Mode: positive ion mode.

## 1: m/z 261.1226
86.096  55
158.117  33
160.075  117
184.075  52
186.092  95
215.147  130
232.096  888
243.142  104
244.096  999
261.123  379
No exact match. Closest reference: Piperine, O=C(C=CC=Cc1ccc2c(c1)OCO2)N1CCCCC1 ([M+NH4]+ 303.1703), shifted by -42.0470 (-C3H6). 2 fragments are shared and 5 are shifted. Ion C14H17N2O3+, neutral C14H13NO3. The link is tentative. Observed at 456 s.
Assigned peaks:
- 160.075: C10H10NO+
- 184.075: C12H10NO+ (C2H7NO2 lost)
- 186.092: C12H12NO+ (C2H5NO2 lost)
- 232.096: C13H14NO3+ (CH3N lost)
- 244.096: C14H14NO3+ (NH3 lost)
- 261.123: C14H17N2O3+ (precursor)

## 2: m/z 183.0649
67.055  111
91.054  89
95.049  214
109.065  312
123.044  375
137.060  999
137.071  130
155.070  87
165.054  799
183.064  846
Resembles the [M+H-H2O]+ spectrum of 3,4-dihydroxyphenylglycol (OCC(O)c1ccc(O)c(O)c1, m/z 153.0546); the precursor differs by +CH2O. (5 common, 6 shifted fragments) Ion formula C9H11O4+. The scaffold is a hypothesis. Observed at 456 s.
Assigned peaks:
- 95.049: C6H7O+ (C3H4O3 lost)
- 109.065: C7H9O+ (C2H2O3 lost)
- 123.044: C7H7O2+ (C2H4O2 lost)
- 137.060: C8H9O2+ (CH2O2 lost)
- 155.070: C8H11O3+ (CO lost)
- 165.054: C9H9O3+ (H2O lost)
- 183.064: C9H11O4+ (precursor)

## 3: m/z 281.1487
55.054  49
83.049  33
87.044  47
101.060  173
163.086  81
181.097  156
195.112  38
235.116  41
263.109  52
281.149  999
Best ion formula, uncertain: C14H21N2O4+. Confidence 0.65. Observed at 456 s.
Assigned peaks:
- 55.054: C4H7+
- 83.049: C5H7O+
- 87.044: C4H7O2+
- 101.060: C5H9O2+
- 163.086: C9H11N2O+
- 181.097: C9H13N2O2+
- 195.112: C10H15N2O2+ (C4H6O2 lost)
- 281.149: C14H21N2O4+ (precursor)

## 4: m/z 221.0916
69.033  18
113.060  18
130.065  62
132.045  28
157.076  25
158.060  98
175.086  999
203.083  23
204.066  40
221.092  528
Ion C11H13N2O3+, likely [M+H]+ of C11H12N2O3; structure open. Class: Indoles and derivatives. Confidence 0.96. Observed at 453 s.
Candidates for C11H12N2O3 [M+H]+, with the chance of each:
- Oxindolylalanine, NC(CC1C(=O)Nc2ccccc21)C(=O)O, p=58%
- O=C(O)C1CC2c3ccccc3NOC2N1, p=4%
- 2-(3-amino-2-oxo-3,4-dihydro-1H-quinolin-4-yl)acetic acid, NC1C(=O)Nc2ccccc2C1CC(=O)O, p=4%
- O=C(O)C1CC2(O)c3ccccc3NC2N1, p=3%
- something else, p=31%
Assigned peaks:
- 130.065: C9H8N+ (C2H5NO3 lost)
- 158.060: C10H8NO+ (CH5NO2 lost)
- 175.086: C10H11N2O+ (CH2O2 lost)
- 221.092: C11H13N2O3+ (precursor)

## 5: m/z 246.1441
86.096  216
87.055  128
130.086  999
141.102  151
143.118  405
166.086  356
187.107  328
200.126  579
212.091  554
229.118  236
Ion C10H20N3O4+, likely [M+H]+ of C10H19N3O4; structure open. Class: Carboxylic acids and derivatives. Confidence 0.90. Observed at 452 s.
Assigned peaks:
- 86.096: C5H12N+
- 87.055: C3H7N2O+
- 130.086: C6H12NO2+
- 141.102: C7H13N2O+
- 143.118: C7H15N2O+
- 166.086: C9H12NO2+ (CH8N2O2 lost)
- 187.107: C8H15N2O3+ (C2H5NO lost)
- 229.118: C10H17N2O4+ (NH3 lost)

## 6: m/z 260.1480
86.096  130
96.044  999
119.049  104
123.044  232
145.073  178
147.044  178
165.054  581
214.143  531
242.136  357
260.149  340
Ion formula C12H22NO5+; adduct and structure open. Confidence 0.99. Observed at 454 s.
Assigned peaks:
- 86.096: C5H12N+
- 96.044: C5H6NO+
- 119.049: C8H7O+
- 123.044: C7H7O2+
- 147.044: C9H7O2+
- 165.054: C9H9O3+ (C3H13NO2 lost)
- 214.143: C11H20NO3+ (CH2O2 lost)
- 260.149: C12H22NO5+ (precursor)

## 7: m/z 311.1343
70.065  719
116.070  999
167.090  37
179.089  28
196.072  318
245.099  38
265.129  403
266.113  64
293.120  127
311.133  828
Ion C13H19N4O5+, likely [M+H]+ of C13H18N4O5; structure open. Confidence 0.85. Observed at 455 s.
Assigned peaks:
- 70.065: C4H8N+
- 116.070: C5H10NO2+
- 196.072: C8H10N3O3+
- 265.129: C12H17N4O3+ (CH2O2 lost)
- 266.113: C12H16N3O4+ (CH3NO lost)
- 311.133: C13H19N4O5+ (precursor)

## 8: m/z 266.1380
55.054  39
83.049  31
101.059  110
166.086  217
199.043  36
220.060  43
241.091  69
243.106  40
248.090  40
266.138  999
Ion formula C14H20NO4+; adduct and structure open. Confidence 0.92. Observed at 456 s.
Assigned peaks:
- 55.054: C4H7+
- 83.049: C5H7O+
- 101.059: C5H9O2+
- 166.086: C9H12NO2+
- 266.138: C14H20NO4+ (precursor)

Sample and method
Organism: Homo sapiens
Material: stool
Method: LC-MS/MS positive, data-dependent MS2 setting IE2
Extract: lyophilized
Treatment: vegan diet
Data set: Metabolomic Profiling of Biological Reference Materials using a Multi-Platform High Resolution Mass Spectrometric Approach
